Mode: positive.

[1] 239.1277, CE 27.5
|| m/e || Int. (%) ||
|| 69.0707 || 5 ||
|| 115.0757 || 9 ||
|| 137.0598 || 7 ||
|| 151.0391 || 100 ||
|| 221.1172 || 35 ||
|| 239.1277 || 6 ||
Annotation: Likely formula C13H18O4 ([M+H]+, ion C13H19O4+).
Peaks: 69.0707 = C5H9+ | 115.0757 = C6H11O2+ | 137.0598 = C8H9O2+ | 151.0391 = C8H7O3+ (C5H12O lost) | 221.1172 = C13H17O3+ (H2O lost) | 239.1277 = C13H19O4+ precursor
Candidates for C13H18O4 [M+H]+, with the chance of each: COc1cc(C(=O)CCCCCO)ccc1O (in silico): 0.12 | Trichosorbicillin G, Cc1cc(C(=O)CCCCCO)c(O)cc1O: 0.11 | not listed: 0.77

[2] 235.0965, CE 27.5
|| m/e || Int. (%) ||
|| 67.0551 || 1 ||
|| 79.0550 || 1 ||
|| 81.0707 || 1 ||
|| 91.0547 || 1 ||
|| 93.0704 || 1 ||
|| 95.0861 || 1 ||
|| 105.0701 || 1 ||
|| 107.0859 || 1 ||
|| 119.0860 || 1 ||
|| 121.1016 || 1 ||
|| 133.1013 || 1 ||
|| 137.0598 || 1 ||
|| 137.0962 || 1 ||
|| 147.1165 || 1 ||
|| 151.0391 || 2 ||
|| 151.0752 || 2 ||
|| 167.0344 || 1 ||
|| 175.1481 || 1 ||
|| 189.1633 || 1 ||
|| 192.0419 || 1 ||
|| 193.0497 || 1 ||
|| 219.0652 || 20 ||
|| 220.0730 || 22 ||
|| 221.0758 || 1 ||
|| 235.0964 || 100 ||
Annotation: Ion formula C13H15O4+; adduct and structure open.
Peaks: 67.0551 = C5H7+ | 81.0707 = C6H9+ | 91.0547 = C7H7+ | 93.0704 = C7H9+ | 95.0861 = C7H11+ | 105.0701 = C8H9+ | 107.0859 = C8H11+ | 119.0860 = C9H11+ | 133.1013 = C10H13+ | 137.0598 = C8H9O2+ (C5H6O2 lost) | 137.0962 = C9H13O+ (C4H2O3 lost) | 151.0391 = C8H7O3+ (C5H8O lost) | 151.0752 = C9H11O2+ (C4H4O2 lost) | 219.0652 = C12H11O4+ (CH4 lost) | 220.0730 = C12H12O4+• | 235.0964 = C13H15O4+ precursor

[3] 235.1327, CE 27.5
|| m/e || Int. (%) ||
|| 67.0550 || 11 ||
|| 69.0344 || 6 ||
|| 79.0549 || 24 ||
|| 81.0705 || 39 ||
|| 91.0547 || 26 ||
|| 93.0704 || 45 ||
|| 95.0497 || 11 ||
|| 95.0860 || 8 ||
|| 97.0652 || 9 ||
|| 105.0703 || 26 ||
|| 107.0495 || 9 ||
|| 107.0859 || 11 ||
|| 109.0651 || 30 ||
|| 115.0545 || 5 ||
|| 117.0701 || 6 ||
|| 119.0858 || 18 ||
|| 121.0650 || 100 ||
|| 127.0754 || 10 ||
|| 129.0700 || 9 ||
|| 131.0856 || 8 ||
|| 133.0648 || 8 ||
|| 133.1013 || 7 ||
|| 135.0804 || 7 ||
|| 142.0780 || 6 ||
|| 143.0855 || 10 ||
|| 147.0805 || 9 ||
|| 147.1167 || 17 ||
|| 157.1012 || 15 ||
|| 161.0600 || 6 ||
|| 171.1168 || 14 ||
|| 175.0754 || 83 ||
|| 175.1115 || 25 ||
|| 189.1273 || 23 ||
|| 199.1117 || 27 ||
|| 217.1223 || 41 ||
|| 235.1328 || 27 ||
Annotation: Ion formula C14H19O3+; adduct and structure open.
Peaks: 67.0550 = C5H7+ | 69.0344 = C4H5O+ | 79.0549 = C6H7+ | 81.0705 = C6H9+ | 91.0547 = C7H7+ | 93.0704 = C7H9+ | 95.0497 = C6H7O+ | 95.0860 = C7H11+ | 97.0652 = C6H9O+ | 105.0703 = C8H9+ | 107.0495 = C7H7O+ | 107.0859 = C8H11+ | 109.0651 = C7H9O+ | 115.0545 = C9H7+ | 117.0701 = C9H9+ | 119.0858 = C9H11+ | 121.0650 = C8H9O+ | 127.0754 = C7H11O2+ | 129.0700 = C10H9+ | 131.0856 = C10H11+ | 133.0648 = C9H9O+ | 133.1013 = C10H13+ | 135.0804 = C9H11O+ | 143.0855 = C11H11+ (C3H8O3 lost) | 147.0805 = C10H11O+ (C4H8O2 lost) | 147.1167 = C11H15+ (C3H4O3 lost) | 157.1012 = C12H13+ (C2H6O3 lost) | 161.0600 = C10H9O2+ (C4H10O lost) | 171.1168 = C13H15+ (CH2O2 + H2O lost) | 175.0754 = C11H11O2+ (C3H8O lost) | 175.1115 = C12H15O+ (C2H4O2 lost) | 189.1273 = C13H17O+ (CH2O2 lost) | 199.1117 = C14H15O+ (2 H2O lost) | 217.1223 = C14H17O2+ (H2O lost) | 235.1328 = C14H19O3+ precursor

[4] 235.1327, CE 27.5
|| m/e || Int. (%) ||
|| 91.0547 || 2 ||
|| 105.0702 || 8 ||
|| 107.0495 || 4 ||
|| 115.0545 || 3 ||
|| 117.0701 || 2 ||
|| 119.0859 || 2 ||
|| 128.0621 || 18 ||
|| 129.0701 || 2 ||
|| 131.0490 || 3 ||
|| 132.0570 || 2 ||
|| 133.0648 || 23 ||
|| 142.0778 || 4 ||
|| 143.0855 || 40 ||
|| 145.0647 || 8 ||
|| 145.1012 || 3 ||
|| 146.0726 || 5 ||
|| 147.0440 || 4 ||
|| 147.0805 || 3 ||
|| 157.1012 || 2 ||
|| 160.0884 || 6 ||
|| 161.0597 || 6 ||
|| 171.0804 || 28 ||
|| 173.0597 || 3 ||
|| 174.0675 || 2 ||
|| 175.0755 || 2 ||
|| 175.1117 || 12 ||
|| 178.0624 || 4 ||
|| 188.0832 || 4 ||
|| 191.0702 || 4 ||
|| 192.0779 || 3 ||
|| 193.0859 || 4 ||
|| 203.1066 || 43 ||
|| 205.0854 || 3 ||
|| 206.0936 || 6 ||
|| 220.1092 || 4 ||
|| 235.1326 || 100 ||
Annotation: Ion formula C14H19O3+; adduct and structure open.
Peaks: 91.0547 = C7H7+ | 105.0702 = C8H9+ | 107.0495 = C7H7O+ | 115.0545 = C9H7+ | 117.0701 = C9H9+ | 119.0859 = C9H11+ | 128.0621 = C10H8+• | 129.0701 = C10H9+ | 131.0490 = C9H7O+ | 133.0648 = C9H9O+ | 142.0778 = C11H10+• | 143.0855 = C11H11+ (C3H8O3 lost) | 145.0647 = C10H9O+ (C4H10O2 lost) | 145.1012 = C11H13+ (C3H6O3 lost) | 146.0726 = C10H10O+• | 147.0440 = C9H7O2+ (C5H12O lost) | 147.0805 = C10H11O+ (C4H8O2 lost) | 157.1012 = C12H13+ (C2H6O3 lost) | 160.0884 = C11H12O+• | 161.0597 = C10H9O2+ (C4H10O lost) | 171.0804 = C12H11O+ (C2H8O2 lost) | 173.0597 = C11H9O2+ (C3H10O lost) | 175.0755 = C11H11O2+ (C3H8O lost) | 175.1117 = C12H15O+ (C2H4O2 lost) | 191.0702 = C11H11O3+ (C3H8 lost) | 193.0859 = C11H13O3+ (C3H6 lost) | 203.1066 = C13H15O2+ (CH4O lost) | 205.0854 = C12H13O3+ (C2H6 lost) | 206.0936 = C12H14O3+• | 235.1326 = C14H19O3+ precursor

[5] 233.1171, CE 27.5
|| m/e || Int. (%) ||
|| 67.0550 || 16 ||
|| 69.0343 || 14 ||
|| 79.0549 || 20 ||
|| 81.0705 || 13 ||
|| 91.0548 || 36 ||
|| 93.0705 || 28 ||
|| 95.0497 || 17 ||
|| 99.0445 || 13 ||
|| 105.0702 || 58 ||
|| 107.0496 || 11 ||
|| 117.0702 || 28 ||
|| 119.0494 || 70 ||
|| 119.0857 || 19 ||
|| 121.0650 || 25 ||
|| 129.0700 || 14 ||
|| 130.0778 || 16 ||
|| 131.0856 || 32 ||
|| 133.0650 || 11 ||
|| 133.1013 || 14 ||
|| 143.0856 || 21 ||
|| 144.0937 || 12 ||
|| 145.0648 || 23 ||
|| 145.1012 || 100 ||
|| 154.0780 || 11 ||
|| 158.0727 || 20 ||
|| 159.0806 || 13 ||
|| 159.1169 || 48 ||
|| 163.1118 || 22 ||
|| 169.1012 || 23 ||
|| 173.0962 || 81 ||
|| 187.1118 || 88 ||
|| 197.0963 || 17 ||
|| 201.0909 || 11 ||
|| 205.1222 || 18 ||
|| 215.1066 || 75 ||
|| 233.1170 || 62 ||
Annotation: Ion formula C14H17O3+; adduct and structure open.
Peaks: 67.0550 = C5H7+ | 69.0343 = C4H5O+ | 79.0549 = C6H7+ | 81.0705 = C6H9+ | 91.0548 = C7H7+ | 93.0705 = C7H9+ | 95.0497 = C6H7O+ | 99.0445 = C5H7O2+ | 105.0702 = C8H9+ | 107.0496 = C7H7O+ | 117.0702 = C9H9+ | 119.0494 = C8H7O+ | 119.0857 = C9H11+ | 121.0650 = C8H9O+ | 129.0700 = C10H9+ | 130.0778 = C10H10+• | 131.0856 = C10H11+ | 133.0650 = C9H9O+ | 133.1013 = C10H13+ | 143.0856 = C11H11+ (C3H6O3 lost) | 144.0937 = C11H12+• | 145.0648 = C10H9O+ (C4H8O2 lost) | 145.1012 = C11H13+ (C3H4O3 lost) | 154.0780 = C12H10+• | 158.0727 = C11H10O+• | 159.0806 = C11H11O+ (C3H6O2 lost) | 159.1169 = C12H15+ (C2H2O3 lost) | 163.1118 = C11H15O+ (C3H2O2 lost) | 169.1012 = C13H13+ (CH2O2 + H2O lost) | 173.0962 = C12H13O+ (C2H4O2 lost) | 187.1118 = C13H15O+ (CH2O2 lost) | 197.0963 = C14H13O+ (2 H2O lost) | 201.0909 = C13H13O2+ (CH4O lost) | 205.1222 = C13H17O2+ (CO lost) | 215.1066 = C14H15O2+ (H2O lost) | 233.1170 = C14H17O3+ precursor

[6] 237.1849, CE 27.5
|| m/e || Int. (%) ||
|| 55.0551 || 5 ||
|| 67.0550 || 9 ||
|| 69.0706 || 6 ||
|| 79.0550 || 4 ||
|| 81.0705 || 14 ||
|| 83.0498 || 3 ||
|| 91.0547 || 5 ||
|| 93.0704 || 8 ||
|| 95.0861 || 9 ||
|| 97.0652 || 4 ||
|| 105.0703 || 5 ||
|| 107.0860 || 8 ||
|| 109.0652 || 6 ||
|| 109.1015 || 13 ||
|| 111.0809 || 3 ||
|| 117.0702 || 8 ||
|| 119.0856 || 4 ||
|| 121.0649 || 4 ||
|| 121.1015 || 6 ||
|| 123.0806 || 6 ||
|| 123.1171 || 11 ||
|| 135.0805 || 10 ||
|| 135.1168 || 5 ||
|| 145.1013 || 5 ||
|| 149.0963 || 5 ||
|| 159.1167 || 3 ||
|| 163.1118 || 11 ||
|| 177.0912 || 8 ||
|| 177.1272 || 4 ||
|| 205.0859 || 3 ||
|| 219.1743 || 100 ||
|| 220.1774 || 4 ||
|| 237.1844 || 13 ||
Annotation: Likely formula C15H24O2 ([M+H]+, ion C15H25O2+).
Peaks: 55.0551 = C4H7+ | 67.0550 = C5H7+ | 69.0706 = C5H9+ | 79.0550 = C6H7+ | 81.0705 = C6H9+ | 91.0547 = C7H7+ | 93.0704 = C7H9+ | 95.0861 = C7H11+ | 105.0703 = C8H9+ | 107.0860 = C8H11+ | 109.0652 = C7H9O+ | 109.1015 = C8H13+ | 117.0702 = C9H9+ | 121.1015 = C9H13+ | 123.0806 = C8H11O+ | 123.1171 = C9H15+ | 135.0805 = C9H11O+ | 135.1168 = C10H15+ | 149.0963 = C10H13O+ (C5H12O lost) | 163.1118 = C11H15O+ (C4H10O lost) | 219.1743 = C15H23O+ (H2O lost) | 237.1844 = C15H25O2+ precursor
Candidates for C15H24O2 [M+H]+, with the chance of each: CC1=CC2C(CC1=O)C(C)CC(O)C2C(C)C: 0.24 | Carissone, CC1=C2CC(C(C)(C)O)CCC2(C)CCC1=O: 0.21 | 11-hydroxyeremophil-1(10)-en-2-one, CC1CC(=O)C=C2CCC(C(C)(C)O)CC21C: 0.04 | CC1CC(=O)C2=C1CC(C(C)(C)O)CCC2C: 0.03 | not listed: 0.48

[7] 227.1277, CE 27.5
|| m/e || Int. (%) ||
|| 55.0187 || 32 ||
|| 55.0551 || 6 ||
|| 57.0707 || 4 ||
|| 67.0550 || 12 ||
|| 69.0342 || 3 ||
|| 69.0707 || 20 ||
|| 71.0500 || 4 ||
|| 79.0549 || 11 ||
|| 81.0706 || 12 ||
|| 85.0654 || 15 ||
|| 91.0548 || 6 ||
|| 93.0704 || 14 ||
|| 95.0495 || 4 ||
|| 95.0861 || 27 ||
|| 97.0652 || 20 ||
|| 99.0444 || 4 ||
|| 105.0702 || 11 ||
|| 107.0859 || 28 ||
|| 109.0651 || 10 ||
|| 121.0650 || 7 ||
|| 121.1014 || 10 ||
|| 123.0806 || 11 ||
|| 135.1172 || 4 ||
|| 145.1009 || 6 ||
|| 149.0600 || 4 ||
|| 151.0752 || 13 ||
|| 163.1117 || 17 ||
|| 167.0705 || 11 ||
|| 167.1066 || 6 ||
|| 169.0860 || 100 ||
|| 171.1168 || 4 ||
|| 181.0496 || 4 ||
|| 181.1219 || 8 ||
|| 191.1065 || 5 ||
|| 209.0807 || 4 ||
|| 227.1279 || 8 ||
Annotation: Likely formula C12H18O4 ([M+H]+, ion C12H19O4+).
Peaks: 55.0187 = C3H3O+ | 55.0551 = C4H7+ | 67.0550 = C5H7+ | 69.0707 = C5H9+ | 71.0500 = C4H7O+ | 79.0549 = C6H7+ | 81.0706 = C6H9+ | 85.0654 = C5H9O+ | 91.0548 = C7H7+ | 93.0704 = C7H9+ | 95.0495 = C6H7O+ | 95.0861 = C7H11+ | 97.0652 = C6H9O+ | 99.0444 = C5H7O2+ | 105.0702 = C8H9+ | 107.0859 = C8H11+ | 109.0651 = C7H9O+ | 121.0650 = C8H9O+ | 121.1014 = C9H13+ | 123.0806 = C8H11O+ | 135.1172 = C10H15+ (C2H4O4 lost) | 145.1009 = C11H13+ (CH6O4 lost) | 151.0752 = C9H11O2+ (C3H8O2 lost) | 163.1117 = C11H15O+ (CH2O2 + H2O lost) | 167.0705 = C9H11O3+ (C3H8O lost) | 167.1066 = C10H15O2+ (C2H4O2 lost) | 169.0860 = C9H13O3+ (C3H6O lost) | 181.1219 = C11H17O2+ (CH2O2 lost) | 191.1065 = C12H15O2+ (2 H2O lost) | 227.1279 = C12H19O4+ precursor

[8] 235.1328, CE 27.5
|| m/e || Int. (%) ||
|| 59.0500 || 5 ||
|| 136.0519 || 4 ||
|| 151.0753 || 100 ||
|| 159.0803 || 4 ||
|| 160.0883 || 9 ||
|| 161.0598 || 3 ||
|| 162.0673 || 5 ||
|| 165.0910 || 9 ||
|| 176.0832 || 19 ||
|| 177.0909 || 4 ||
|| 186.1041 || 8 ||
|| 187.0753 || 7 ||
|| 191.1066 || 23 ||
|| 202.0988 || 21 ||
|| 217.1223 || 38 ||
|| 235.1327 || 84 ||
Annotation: Ion formula C14H19O3+; adduct and structure open.
Peaks: 59.0500 = C3H7O+ | 151.0753 = C9H11O2+ (C5H8O lost) | 159.0803 = C11H11O+ (C3H8O2 lost) | 165.0910 = C10H13O2+ (C4H6O lost) | 176.0832 = C11H12O2+• | 187.0753 = C12H11O2+ (C2H8O lost) | 191.1066 = C12H15O2+ (C2H4O lost) | 202.0988 = C13H14O2+• | 217.1223 = C14H17O2+ (H2O lost) | 235.1327 = C14H19O3+ precursor

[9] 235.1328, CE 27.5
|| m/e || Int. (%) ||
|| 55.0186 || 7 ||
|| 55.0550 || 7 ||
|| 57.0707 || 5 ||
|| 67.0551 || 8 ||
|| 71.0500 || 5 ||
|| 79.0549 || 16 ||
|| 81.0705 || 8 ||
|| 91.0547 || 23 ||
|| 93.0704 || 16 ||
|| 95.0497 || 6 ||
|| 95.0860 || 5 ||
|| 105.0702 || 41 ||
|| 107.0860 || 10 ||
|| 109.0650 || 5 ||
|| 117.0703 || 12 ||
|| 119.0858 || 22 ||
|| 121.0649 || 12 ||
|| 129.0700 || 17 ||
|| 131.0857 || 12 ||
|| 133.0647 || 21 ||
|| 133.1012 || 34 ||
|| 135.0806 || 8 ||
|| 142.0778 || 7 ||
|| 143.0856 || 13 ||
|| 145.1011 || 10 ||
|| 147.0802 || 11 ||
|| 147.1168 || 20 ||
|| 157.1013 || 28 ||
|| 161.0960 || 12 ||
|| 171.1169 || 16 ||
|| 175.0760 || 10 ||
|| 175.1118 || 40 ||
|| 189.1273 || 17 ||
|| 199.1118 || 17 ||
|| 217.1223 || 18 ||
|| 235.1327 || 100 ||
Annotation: Ion formula C14H19O3+; adduct and structure open.
Peaks: 55.0186 = C3H3O+ | 55.0550 = C4H7+ | 57.0707 = C4H9+ | 67.0551 = C5H7+ | 71.0500 = C4H7O+ | 79.0549 = C6H7+ | 81.0705 = C6H9+ | 91.0547 = C7H7+ | 93.0704 = C7H9+ | 95.0497 = C6H7O+ | 95.0860 = C7H11+ | 105.0702 = C8H9+ | 107.0860 = C8H11+ | 109.0650 = C7H9O+ | 117.0703 = C9H9+ | 119.0858 = C9H11+ | 121.0649 = C8H9O+ | 129.0700 = C10H9+ | 131.0857 = C10H11+ | 133.0647 = C9H9O+ | 133.1012 = C10H13+ | 135.0806 = C9H11O+ | 142.0778 = C11H10+• | 143.0856 = C11H11+ (C3H8O3 lost) | 145.1011 = C11H13+ (C3H6O3 lost) | 147.0802 = C10H11O+ (C4H8O2 lost) | 147.1168 = C11H15+ (C3H4O3 lost) | 157.1013 = C12H13+ (C2H6O3 lost) | 161.0960 = C11H13O+ (C3H6O2 lost) | 171.1169 = C13H15+ (CH2O2 + H2O lost) | 175.0760 = C11H11O2+ (C3H8O lost) | 175.1118 = C12H15O+ (C2H4O2 lost) | 189.1273 = C13H17O+ (CH2O2 lost) | 199.1118 = C14H15O+ (2 H2O lost) | 217.1223 = C14H17O2+ (H2O lost) | 235.1327 = C14H19O3+ precursor

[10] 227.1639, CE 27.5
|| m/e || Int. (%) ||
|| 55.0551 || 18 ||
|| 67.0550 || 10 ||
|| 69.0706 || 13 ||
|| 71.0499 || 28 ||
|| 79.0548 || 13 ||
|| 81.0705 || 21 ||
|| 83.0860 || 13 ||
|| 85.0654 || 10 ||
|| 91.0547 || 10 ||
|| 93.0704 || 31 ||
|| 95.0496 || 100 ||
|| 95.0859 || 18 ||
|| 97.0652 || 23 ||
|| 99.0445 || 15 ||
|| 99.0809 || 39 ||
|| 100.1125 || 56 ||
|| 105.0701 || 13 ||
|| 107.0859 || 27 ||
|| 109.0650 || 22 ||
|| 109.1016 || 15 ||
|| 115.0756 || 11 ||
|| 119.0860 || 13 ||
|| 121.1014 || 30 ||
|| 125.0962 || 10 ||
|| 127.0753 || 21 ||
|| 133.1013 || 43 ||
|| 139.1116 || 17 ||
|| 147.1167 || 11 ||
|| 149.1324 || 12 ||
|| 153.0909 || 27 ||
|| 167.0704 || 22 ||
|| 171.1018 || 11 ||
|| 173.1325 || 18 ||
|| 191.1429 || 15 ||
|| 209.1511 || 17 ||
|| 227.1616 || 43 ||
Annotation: Likely formula C13H22O3 ([M+H]+, ion C13H23O3+).
Peaks: 55.0551 = C4H7+ | 67.0550 = C5H7+ | 69.0706 = C5H9+ | 71.0499 = C4H7O+ | 79.0548 = C6H7+ | 81.0705 = C6H9+ | 83.0860 = C6H11+ | 85.0654 = C5H9O+ | 91.0547 = C7H7+ | 93.0704 = C7H9+ | 95.0496 = C6H7O+ | 95.0859 = C7H11+ | 97.0652 = C6H9O+ | 99.0445 = C5H7O2+ | 99.0809 = C6H11O+ | 105.0701 = C8H9+ | 107.0859 = C8H11+ | 109.0650 = C7H9O+ | 109.1016 = C8H13+ | 115.0756 = C6H11O2+ | 119.0860 = C9H11+ | 121.1014 = C9H13+ | 125.0962 = C8H13O+ | 127.0753 = C7H11O2+ | 133.1013 = C10H13+ (C3H10O3 lost) | 139.1116 = C9H15O+ (C4H8O2 lost) | 147.1167 = C11H15+ (C2H8O3 lost) | 149.1324 = C11H17+ (C2H6O3 lost) | 153.0909 = C9H13O2+ (C4H10O lost) | 171.1018 = C9H15O3+ (C4H8 lost) | 173.1325 = C13H17+ (3 H2O lost) | 191.1429 = C13H19O+ (2 H2O lost)

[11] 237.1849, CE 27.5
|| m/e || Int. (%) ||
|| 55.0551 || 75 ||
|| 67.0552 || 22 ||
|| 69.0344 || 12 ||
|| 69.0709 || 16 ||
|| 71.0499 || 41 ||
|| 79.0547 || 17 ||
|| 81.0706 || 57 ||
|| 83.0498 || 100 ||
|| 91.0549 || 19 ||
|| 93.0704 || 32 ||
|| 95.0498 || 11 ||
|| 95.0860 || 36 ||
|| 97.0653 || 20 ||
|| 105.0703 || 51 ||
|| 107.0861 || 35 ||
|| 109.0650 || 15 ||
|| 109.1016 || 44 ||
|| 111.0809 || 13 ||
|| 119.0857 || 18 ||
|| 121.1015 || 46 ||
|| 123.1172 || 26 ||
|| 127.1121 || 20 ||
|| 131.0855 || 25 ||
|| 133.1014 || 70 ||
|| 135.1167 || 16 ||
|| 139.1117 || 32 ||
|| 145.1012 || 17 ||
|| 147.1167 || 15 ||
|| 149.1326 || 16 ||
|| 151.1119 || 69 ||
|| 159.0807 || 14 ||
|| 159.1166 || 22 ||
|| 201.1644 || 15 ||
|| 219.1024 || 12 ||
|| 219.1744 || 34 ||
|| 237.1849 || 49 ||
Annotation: Ion formula C15H25O2+; adduct and structure open.
Peaks: 55.0551 = C4H7+ | 67.0552 = C5H7+ | 69.0344 = C4H5O+ | 69.0709 = C5H9+ | 71.0499 = C4H7O+ | 79.0547 = C6H7+ | 81.0706 = C6H9+ | 83.0498 = C5H7O+ | 91.0549 = C7H7+ | 93.0704 = C7H9+ | 95.0498 = C6H7O+ | 95.0860 = C7H11+ | 97.0653 = C6H9O+ | 105.0703 = C8H9+ | 107.0861 = C8H11+ | 109.0650 = C7H9O+ | 109.1016 = C8H13+ | 111.0809 = C7H11O+ | 119.0857 = C9H11+ | 121.1015 = C9H13+ | 123.1172 = C9H15+ | 127.1121 = C8H15O+ | 133.1014 = C10H13+ | 135.1167 = C10H15+ | 139.1117 = C9H15O+ (C6H10O lost) | 147.1167 = C11H15+ (C4H10O2 lost) | 149.1326 = C11H17+ (C4H8O2 lost) | 151.1119 = C10H15O+ (C5H10O lost) | 159.1166 = C12H15+ (C3H10O2 lost) | 201.1644 = C15H21+ (2 H2O lost) | 219.1744 = C15H23O+ (H2O lost) | 237.1849 = C15H25O2+ precursor

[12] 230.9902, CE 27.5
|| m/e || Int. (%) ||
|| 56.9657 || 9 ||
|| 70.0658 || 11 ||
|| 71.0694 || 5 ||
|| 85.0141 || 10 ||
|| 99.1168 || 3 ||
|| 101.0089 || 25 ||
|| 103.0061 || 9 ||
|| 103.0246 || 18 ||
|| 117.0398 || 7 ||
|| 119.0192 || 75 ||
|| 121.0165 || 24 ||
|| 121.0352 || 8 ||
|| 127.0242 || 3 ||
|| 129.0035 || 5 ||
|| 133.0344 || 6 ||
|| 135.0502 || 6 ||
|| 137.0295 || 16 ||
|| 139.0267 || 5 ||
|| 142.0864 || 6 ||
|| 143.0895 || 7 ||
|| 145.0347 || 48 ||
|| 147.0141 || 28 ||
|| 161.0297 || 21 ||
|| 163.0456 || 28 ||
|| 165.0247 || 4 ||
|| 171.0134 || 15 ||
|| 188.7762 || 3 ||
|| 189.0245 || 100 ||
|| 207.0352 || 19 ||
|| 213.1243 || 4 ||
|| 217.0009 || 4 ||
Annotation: No annotation.

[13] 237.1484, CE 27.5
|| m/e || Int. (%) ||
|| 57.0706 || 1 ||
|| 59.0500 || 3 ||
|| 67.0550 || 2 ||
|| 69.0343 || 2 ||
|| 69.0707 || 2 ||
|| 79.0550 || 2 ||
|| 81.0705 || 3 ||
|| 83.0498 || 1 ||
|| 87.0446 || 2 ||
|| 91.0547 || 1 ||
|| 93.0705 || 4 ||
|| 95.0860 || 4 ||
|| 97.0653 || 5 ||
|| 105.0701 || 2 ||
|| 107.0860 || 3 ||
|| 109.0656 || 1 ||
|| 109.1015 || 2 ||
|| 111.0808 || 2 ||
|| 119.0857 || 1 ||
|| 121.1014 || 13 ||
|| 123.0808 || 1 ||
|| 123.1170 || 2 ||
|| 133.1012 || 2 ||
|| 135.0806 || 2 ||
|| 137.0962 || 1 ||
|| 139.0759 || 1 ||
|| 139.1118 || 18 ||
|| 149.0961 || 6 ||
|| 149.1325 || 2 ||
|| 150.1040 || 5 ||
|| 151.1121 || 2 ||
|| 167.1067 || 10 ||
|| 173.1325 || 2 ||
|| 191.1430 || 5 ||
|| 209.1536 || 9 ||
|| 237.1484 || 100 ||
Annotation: Ion formula C14H21O3+; adduct and structure open.
Peaks: 57.0706 = C4H9+ | 59.0500 = C3H7O+ | 67.0550 = C5H7+ | 69.0343 = C4H5O+ | 69.0707 = C5H9+ | 79.0550 = C6H7+ | 81.0705 = C6H9+ | 83.0498 = C5H7O+ | 87.0446 = C4H7O2+ | 91.0547 = C7H7+ | 93.0705 = C7H9+ | 95.0860 = C7H11+ | 97.0653 = C6H9O+ | 105.0701 = C8H9+ | 107.0860 = C8H11+ | 109.0656 = C7H9O+ | 109.1015 = C8H13+ | 111.0808 = C7H11O+ | 119.0857 = C9H11+ | 121.1014 = C9H13+ | 123.0808 = C8H11O+ | 123.1170 = C9H15+ | 133.1012 = C10H13+ | 135.0806 = C9H11O+ | 137.0962 = C9H13O+ | 139.0759 = C8H11O2+ (C6H10O lost) | 139.1118 = C9H15O+ (C5H6O2 lost) | 149.0961 = C10H13O+ (C4H8O2 lost) | 149.1325 = C11H17+ (C3H4O3 lost) | 150.1040 = C10H14O+• | 151.1121 = C10H15O+ (C4H6O2 lost) | 167.1067 = C10H15O2+ (C4H6O lost) | 173.1325 = C13H17+ (CH2O2 + H2O lost) | 191.1430 = C13H19O+ (CH2O2 lost) | 209.1536 = C13H21O2+ (CO lost) | 237.1484 = C14H21O3+ precursor

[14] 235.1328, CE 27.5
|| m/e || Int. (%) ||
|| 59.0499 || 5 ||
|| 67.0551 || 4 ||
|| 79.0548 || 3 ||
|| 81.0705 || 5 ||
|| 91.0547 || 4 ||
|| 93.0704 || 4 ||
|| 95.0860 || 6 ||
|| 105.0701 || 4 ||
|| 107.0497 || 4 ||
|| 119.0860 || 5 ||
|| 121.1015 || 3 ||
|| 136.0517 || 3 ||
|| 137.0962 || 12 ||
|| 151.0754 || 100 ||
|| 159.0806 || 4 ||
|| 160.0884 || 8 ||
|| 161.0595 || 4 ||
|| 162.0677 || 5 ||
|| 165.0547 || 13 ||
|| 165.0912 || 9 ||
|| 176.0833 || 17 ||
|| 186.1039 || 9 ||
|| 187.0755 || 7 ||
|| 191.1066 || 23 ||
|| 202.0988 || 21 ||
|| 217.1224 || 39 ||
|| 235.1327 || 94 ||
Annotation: Ion formula C14H19O3+; adduct and structure open.
Peaks: 59.0499 = C3H7O+ | 67.0551 = C5H7+ | 81.0705 = C6H9+ | 95.0860 = C7H11+ | 105.0701 = C8H9+ | 119.0860 = C9H11+ | 137.0962 = C9H13O+ (C5H6O2 lost) | 151.0754 = C9H11O2+ (C5H8O lost) | 159.0806 = C11H11O+ (C3H8O2 lost) | 165.0547 = C9H9O3+ (C5H10 lost) | 165.0912 = C10H13O2+ (C4H6O lost) | 176.0833 = C11H12O2+• | 187.0755 = C12H11O2+ (C2H8O lost) | 191.1066 = C12H15O2+ (C2H4O lost) | 202.0988 = C13H14O2+• | 217.1224 = C14H17O2+ (H2O lost) | 235.1327 = C14H19O3+ precursor
Candidates for C14H18O3 [M+H]+, with the chance of each: COc1cc2c(cc1OC)C(=O)CC(C)CC2: 0.17 | not listed: 0.83

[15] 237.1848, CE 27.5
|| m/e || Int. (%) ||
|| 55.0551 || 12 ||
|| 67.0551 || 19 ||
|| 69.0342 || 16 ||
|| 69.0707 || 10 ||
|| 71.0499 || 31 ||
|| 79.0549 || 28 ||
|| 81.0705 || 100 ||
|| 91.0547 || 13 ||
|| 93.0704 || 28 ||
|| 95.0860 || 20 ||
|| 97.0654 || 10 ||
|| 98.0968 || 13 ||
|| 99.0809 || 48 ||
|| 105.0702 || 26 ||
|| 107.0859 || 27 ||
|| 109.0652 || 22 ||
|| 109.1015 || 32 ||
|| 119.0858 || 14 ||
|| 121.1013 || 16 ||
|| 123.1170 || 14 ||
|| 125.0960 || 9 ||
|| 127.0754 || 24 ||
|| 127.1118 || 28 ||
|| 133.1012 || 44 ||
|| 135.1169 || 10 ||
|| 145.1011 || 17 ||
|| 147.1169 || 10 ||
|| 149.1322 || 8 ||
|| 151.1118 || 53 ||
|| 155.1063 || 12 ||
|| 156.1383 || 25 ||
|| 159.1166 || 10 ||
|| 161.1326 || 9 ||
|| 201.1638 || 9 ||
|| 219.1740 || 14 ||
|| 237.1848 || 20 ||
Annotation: Ion formula C15H25O2+; adduct and structure open.
Peaks: 55.0551 = C4H7+ | 67.0551 = C5H7+ | 69.0342 = C4H5O+ | 69.0707 = C5H9+ | 71.0499 = C4H7O+ | 79.0549 = C6H7+ | 81.0705 = C6H9+ | 91.0547 = C7H7+ | 93.0704 = C7H9+ | 95.0860 = C7H11+ | 97.0654 = C6H9O+ | 99.0809 = C6H11O+ | 105.0702 = C8H9+ | 107.0859 = C8H11+ | 109.0652 = C7H9O+ | 109.1015 = C8H13+ | 119.0858 = C9H11+ | 121.1013 = C9H13+ | 123.1170 = C9H15+ | 125.0960 = C8H13O+ | 127.0754 = C7H11O2+ | 127.1118 = C8H15O+ | 133.1012 = C10H13+ | 135.1169 = C10H15+ | 147.1169 = C11H15+ (C4H10O2 lost) | 149.1322 = C11H17+ (C4H8O2 lost) | 151.1118 = C10H15O+ (C5H10O lost) | 155.1063 = C9H15O2+ (C6H10 lost) | 159.1166 = C12H15+ (C3H10O2 lost) | 161.1326 = C12H17+ (C3H8O2 lost) | 201.1638 = C15H21+ (2 H2O lost) | 219.1740 = C15H23O+ (H2O lost) | 237.1848 = C15H25O2+ precursor

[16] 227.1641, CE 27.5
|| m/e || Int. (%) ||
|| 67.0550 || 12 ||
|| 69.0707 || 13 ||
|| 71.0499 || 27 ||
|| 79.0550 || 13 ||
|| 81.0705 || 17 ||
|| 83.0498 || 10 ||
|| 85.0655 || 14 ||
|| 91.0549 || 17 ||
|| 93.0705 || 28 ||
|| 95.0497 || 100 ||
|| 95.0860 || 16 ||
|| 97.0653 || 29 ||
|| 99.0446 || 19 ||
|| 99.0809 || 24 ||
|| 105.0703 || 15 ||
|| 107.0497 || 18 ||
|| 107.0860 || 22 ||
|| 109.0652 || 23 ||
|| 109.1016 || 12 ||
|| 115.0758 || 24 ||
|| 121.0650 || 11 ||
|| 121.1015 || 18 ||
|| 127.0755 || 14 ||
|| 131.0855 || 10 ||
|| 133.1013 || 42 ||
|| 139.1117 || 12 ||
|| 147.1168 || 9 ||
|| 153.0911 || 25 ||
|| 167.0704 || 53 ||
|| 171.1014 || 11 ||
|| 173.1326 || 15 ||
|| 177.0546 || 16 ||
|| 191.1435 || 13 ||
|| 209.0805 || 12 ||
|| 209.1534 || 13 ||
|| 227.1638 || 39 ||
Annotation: Likely formula C13H22O3 ([M+H]+, ion C13H23O3+).
Peaks: 67.0550 = C5H7+ | 69.0707 = C5H9+ | 71.0499 = C4H7O+ | 79.0550 = C6H7+ | 81.0705 = C6H9+ | 83.0498 = C5H7O+ | 85.0655 = C5H9O+ | 91.0549 = C7H7+ | 93.0705 = C7H9+ | 95.0497 = C6H7O+ | 95.0860 = C7H11+ | 97.0653 = C6H9O+ | 99.0446 = C5H7O2+ | 99.0809 = C6H11O+ | 105.0703 = C8H9+ | 107.0497 = C7H7O+ | 107.0860 = C8H11+ | 109.0652 = C7H9O+ | 109.1016 = C8H13+ | 115.0758 = C6H11O2+ | 121.0650 = C8H9O+ | 121.1015 = C9H13+ | 127.0755 = C7H11O2+ | 131.0855 = C10H11+ (C3H12O3 lost) | 133.1013 = C10H13+ (C3H10O3 lost) | 139.1117 = C9H15O+ (C4H8O2 lost) | 147.1168 = C11H15+ (C2H8O3 lost) | 153.0911 = C9H13O2+ (C4H10O lost) | 171.1014 = C9H15O3+ (C4H8 lost) | 173.1326 = C13H17+ (3 H2O lost) | 191.1435 = C13H19O+ (2 H2O lost) | 209.1534 = C13H21O2+ (H2O lost) | 227.1638 = C13H23O3+ precursor

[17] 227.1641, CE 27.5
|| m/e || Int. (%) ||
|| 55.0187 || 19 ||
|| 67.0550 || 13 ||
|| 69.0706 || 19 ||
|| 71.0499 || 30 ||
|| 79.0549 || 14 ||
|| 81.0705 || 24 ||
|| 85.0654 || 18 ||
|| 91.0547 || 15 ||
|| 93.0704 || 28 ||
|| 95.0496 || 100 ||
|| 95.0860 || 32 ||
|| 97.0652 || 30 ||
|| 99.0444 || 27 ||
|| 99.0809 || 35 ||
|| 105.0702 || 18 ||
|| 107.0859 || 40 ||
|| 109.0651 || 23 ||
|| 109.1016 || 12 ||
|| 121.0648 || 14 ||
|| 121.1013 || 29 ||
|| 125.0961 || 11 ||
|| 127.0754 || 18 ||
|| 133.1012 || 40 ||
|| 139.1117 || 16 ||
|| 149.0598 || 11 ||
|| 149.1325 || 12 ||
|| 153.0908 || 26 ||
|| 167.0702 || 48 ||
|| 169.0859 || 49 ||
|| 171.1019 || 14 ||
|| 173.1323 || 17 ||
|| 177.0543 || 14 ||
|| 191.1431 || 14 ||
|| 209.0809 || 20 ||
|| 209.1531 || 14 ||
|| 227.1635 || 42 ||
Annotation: Likely formula C13H22O3 ([M+H]+, ion C13H23O3+).
Peaks: 55.0187 = C3H3O+ | 67.0550 = C5H7+ | 69.0706 = C5H9+ | 71.0499 = C4H7O+ | 79.0549 = C6H7+ | 81.0705 = C6H9+ | 85.0654 = C5H9O+ | 91.0547 = C7H7+ | 93.0704 = C7H9+ | 95.0496 = C6H7O+ | 95.0860 = C7H11+ | 97.0652 = C6H9O+ | 99.0444 = C5H7O2+ | 99.0809 = C6H11O+ | 105.0702 = C8H9+ | 107.0859 = C8H11+ | 109.0651 = C7H9O+ | 109.1016 = C8H13+ | 121.0648 = C8H9O+ | 121.1013 = C9H13+ | 125.0961 = C8H13O+ | 127.0754 = C7H11O2+ | 133.1012 = C10H13+ (C3H10O3 lost) | 139.1117 = C9H15O+ (C4H8O2 lost) | 149.1325 = C11H17+ (C2H6O3 lost) | 153.0908 = C9H13O2+ (C4H10O lost) | 169.0859 = C9H13O3+ (C4H10 lost) | 171.1019 = C9H15O3+ (C4H8 lost) | 173.1323 = C13H17+ (3 H2O lost) | 191.1431 = C13H19O+ (2 H2O lost) | 209.1531 = C13H21O2+ (H2O lost) | 227.1635 = C13H23O3+ precursor

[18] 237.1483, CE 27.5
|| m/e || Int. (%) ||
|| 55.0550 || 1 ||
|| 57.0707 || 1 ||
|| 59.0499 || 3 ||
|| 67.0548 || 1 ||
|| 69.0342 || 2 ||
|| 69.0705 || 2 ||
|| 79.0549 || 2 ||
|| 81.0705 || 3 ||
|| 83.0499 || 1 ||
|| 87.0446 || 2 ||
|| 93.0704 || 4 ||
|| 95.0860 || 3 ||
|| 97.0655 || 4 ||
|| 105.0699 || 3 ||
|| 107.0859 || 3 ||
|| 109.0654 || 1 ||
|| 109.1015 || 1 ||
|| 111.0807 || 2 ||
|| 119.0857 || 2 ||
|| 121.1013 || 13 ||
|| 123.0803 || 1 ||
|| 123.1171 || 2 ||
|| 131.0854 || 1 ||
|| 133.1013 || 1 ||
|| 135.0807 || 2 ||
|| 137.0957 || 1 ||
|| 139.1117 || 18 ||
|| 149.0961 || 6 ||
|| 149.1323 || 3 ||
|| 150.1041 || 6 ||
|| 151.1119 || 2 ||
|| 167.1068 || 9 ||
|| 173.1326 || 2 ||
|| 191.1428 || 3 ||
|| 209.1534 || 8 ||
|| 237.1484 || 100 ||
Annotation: Ion formula C14H21O3+; adduct and structure open.
Peaks: 55.0550 = C4H7+ | 57.0707 = C4H9+ | 59.0499 = C3H7O+ | 67.0548 = C5H7+ | 69.0342 = C4H5O+ | 69.0705 = C5H9+ | 79.0549 = C6H7+ | 81.0705 = C6H9+ | 83.0499 = C5H7O+ | 87.0446 = C4H7O2+ | 93.0704 = C7H9+ | 95.0860 = C7H11+ | 97.0655 = C6H9O+ | 105.0699 = C8H9+ | 107.0859 = C8H11+ | 109.0654 = C7H9O+ | 109.1015 = C8H13+ | 111.0807 = C7H11O+ | 119.0857 = C9H11+ | 121.1013 = C9H13+ | 123.0803 = C8H11O+ | 123.1171 = C9H15+ | 131.0854 = C10H11+ | 133.1013 = C10H13+ | 135.0807 = C9H11O+ | 137.0957 = C9H13O+ | 139.1117 = C9H15O+ (C5H6O2 lost) | 149.0961 = C10H13O+ (C4H8O2 lost) | 149.1323 = C11H17+ (C3H4O3 lost) | 150.1041 = C10H14O+• | 151.1119 = C10H15O+ (C4H6O2 lost) | 167.1068 = C10H15O2+ (C4H6O lost) | 173.1326 = C13H17+ (CH2O2 + H2O lost) | 191.1428 = C13H19O+ (CH2O2 lost) | 209.1534 = C13H21O2+ (CO lost) | 237.1484 = C14H21O3+ precursor

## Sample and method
Study organism: Callistemon rigidus
Instrument: Q Exactive
Data set: Reference metabolome of Callistemon rigidus, several tissues, redundant spectra removed
